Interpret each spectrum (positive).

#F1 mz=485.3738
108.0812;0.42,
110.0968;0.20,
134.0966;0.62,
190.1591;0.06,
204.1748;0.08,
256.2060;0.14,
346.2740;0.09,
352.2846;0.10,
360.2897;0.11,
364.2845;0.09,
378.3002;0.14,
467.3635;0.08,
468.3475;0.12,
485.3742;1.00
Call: C30H49N2O3+; most likely C30H48N2O3 as [M+H]+. No structure assigned. Estimated probability 0.85. Retention 6.4 min.
Assigned peaks: 485.3742 C30H49N2O3+ precursor; 468.3475 C30H46NO3+; 467.3635 C30H47N2O2+; 360.2897 C23H38NO2+; 256.2060 C18H26N+; 204.1748 C14H22N+; 190.1591 C13H20N+; 134.0966 C9H12N+; 110.0968 C7H12N+; 108.0812 C7H10N+

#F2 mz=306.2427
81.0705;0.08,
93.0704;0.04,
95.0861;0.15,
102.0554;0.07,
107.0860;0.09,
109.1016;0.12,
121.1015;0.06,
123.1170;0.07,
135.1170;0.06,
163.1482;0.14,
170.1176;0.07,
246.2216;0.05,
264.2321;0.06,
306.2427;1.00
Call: Composition C19H32NO2+; not identified further. Estimated probability 0.99. Retention 6.5 min.
Assigned peaks: 306.2427 C19H32NO2+ precursor; 246.2216 C17H28N+; 170.1176 C9H16NO2+; 163.1482 C12H19+; 135.1170 C10H15+; 123.1170 C9H15+; 121.1015 C9H13+; 109.1016 C8H13+; 107.0860 C8H11+; 102.0554 C4H8NO2+; 95.0861 C7H11+; 93.0704 C7H9+; 81.0705 C6H9+

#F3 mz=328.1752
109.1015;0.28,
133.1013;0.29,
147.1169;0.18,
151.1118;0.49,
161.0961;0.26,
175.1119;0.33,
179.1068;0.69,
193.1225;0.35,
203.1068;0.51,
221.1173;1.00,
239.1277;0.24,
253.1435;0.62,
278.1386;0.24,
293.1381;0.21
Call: Composition C16H26NO6+; not identified further. Estimated probability 0.99. Retention 6.6 min.
Assigned peaks: 253.1435 C14H21O4+; 221.1173 C13H17O3+; 203.1068 C13H15O2+; 193.1225 C12H17O2+; 179.1068 C11H15O2+; 175.1119 C12H15O+; 161.0961 C11H13O+; 151.1118 C10H15O+; 147.1169 C11H15+; 109.1015 C8H13+

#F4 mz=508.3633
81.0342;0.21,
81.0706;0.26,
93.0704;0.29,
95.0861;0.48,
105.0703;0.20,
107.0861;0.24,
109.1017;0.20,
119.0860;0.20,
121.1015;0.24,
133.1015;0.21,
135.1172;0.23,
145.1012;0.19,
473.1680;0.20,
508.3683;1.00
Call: Composition C29H50NO6+; not identified further. Estimated probability 0.99. Retention 6.7 min.
Assigned peaks: 508.3683 C29H50NO6+ precursor; 135.1172 C10H15+; 121.1015 C9H13+; 119.0860 C9H11+; 109.1017 C8H13+; 107.0861 C8H11+; 105.0703 C8H9+; 95.0861 C7H11+; 93.0704 C7H9+; 81.0706 C6H9+; 81.0342 C5H5O+

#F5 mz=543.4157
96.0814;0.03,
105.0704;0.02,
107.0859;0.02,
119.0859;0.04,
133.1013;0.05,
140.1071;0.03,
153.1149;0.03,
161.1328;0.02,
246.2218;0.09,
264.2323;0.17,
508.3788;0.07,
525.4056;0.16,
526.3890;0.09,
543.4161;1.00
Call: Composition C33H55N2O4+; not identified further. Estimated probability 0.94. Retention 6.7 min.
Assigned peaks: 543.4161 C33H55N2O4+ precursor; 525.4056 C33H53N2O3+; 508.3788 C33H50NO3+; 264.2323 C17H30NO+; 246.2218 C17H28N+; 161.1328 C12H17+; 140.1071 C8H14NO+; 119.0859 C9H11+; 107.0859 C8H11+; 105.0704 C8H9+; 96.0814 C6H10N+

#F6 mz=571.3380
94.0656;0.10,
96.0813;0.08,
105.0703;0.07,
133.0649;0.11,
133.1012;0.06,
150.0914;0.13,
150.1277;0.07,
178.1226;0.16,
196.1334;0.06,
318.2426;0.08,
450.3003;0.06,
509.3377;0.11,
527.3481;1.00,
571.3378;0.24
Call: C32H47N2O7+; most likely C32H46N2O7 as [M+H]+. No structure assigned. Estimated probability 0.90. Retention 6.8 min.
Assigned peaks: 571.3378 C32H47N2O7+ precursor; 527.3481 C31H47N2O5+; 509.3377 C31H45N2O4+; 196.1334 C11H18NO2+; 178.1226 C11H16NO+; 150.1277 C10H16N+; 150.0914 C9H12NO+; 133.0649 C9H9O+; 105.0703 C8H9+; 96.0813 C6H10N+; 94.0656 C6H8N+

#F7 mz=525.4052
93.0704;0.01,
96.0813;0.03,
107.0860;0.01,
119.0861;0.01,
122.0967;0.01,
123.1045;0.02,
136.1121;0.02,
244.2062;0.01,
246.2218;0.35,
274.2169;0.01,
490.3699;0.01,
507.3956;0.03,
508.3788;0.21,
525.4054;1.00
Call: Composition C33H53N2O3+; not identified further. Estimated probability 1.00. Retention 7.0 min.
Assigned peaks: 525.4054 C33H53N2O3+ precursor; 508.3788 C33H50NO3+; 507.3956 C33H51N2O2+; 246.2218 C17H28N+; 136.1121 C9H14N+; 96.0813 C6H10N+

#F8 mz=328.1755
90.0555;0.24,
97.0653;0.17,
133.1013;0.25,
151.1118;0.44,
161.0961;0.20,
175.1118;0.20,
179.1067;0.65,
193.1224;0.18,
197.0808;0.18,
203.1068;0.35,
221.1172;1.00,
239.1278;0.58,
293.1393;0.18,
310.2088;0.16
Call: Composition C16H26NO6+; not identified further. Estimated probability 0.99. Retention 7.0 min.
Assigned peaks: 293.1393 C16H21O5+; 239.1278 C13H19O4+; 221.1172 C13H17O3+; 203.1068 C13H15O2+; 197.0808 C10H13O4+; 193.1224 C12H17O2+; 179.1067 C11H15O2+; 175.1118 C12H15O+; 161.0961 C11H13O+; 151.1118 C10H15O+; 97.0653 C6H9O+

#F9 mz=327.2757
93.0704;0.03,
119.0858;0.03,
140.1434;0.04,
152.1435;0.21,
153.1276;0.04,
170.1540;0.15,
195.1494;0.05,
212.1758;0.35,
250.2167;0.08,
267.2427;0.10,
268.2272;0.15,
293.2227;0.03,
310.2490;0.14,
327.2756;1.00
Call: C17H35N4O2+; most likely C17H34N4O2 as [M+H]+. No structure assigned. Estimated probability 0.95. Retention 7.1 min.
Assigned peaks: 327.2756 C17H35N4O2+ precursor; 310.2490 C17H32N3O2+; 250.2167 C16H28NO+; 212.1758 C11H22N3O+; 195.1494 C11H19N2O+; 170.1540 C10H20NO+; 153.1276 C10H17O+; 152.1435 C10H18N+; 140.1434 C9H18N+; 119.0858 C9H11+; 93.0704 C7H9+

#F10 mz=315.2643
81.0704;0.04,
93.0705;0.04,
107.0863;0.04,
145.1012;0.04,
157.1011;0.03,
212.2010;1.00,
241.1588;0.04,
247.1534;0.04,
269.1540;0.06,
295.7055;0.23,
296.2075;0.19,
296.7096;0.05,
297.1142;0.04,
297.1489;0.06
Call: Composition C17H35N2O3+; not identified further. Estimated probability 0.96. Retention 7.2 min.
Assigned peaks: 212.2010 C13H26NO+; 81.0704 C6H9+
Structure candidates for C17H34N2O3 [M+H]+, most likely first: 2-[3-(decanoylamino)propyl-dimethylazaniumyl]acetate, CCCCCCCCCC(=O)NCCC[N+](C)(C)CC(=O)[O-] (0.16); something else (0.84)

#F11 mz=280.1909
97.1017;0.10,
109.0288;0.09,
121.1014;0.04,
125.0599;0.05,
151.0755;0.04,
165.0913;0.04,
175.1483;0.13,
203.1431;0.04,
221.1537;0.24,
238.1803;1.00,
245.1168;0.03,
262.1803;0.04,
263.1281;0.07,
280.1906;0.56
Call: Composition C16H26NO3+; not identified further. Estimated probability 0.99. Retention 7.2 min.
Assigned peaks: 280.1906 C16H26NO3+ precursor; 238.1803 C14H24NO2+; 221.1537 C14H21O2+; 175.1483 C13H19+; 151.0755 C9H11O2+; 125.0599 C7H9O2+; 121.1014 C9H13+; 109.0288 C6H5O2+; 97.1017 C7H13+

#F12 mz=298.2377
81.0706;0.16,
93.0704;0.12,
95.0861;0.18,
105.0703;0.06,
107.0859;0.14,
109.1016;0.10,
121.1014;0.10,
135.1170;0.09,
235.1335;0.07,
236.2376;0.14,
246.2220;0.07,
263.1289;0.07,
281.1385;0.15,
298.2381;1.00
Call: Composition C17H32NO3+; not identified further. Estimated probability 1.00. Retention 7.3 min.
Assigned peaks: 298.2381 C17H32NO3+ precursor; 236.2376 C16H30N+; 135.1170 C10H15+; 121.1014 C9H13+; 109.1016 C8H13+; 107.0859 C8H11+; 105.0703 C8H9+; 95.0861 C7H11+; 93.0704 C7H9+; 81.0706 C6H9+

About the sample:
Source given for the study: environmental samples
Instrument: Q Exactive
Preparation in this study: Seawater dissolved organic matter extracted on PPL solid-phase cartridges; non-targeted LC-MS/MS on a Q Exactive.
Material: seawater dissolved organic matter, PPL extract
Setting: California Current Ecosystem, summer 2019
Extract: PPL solid-phase extraction
Data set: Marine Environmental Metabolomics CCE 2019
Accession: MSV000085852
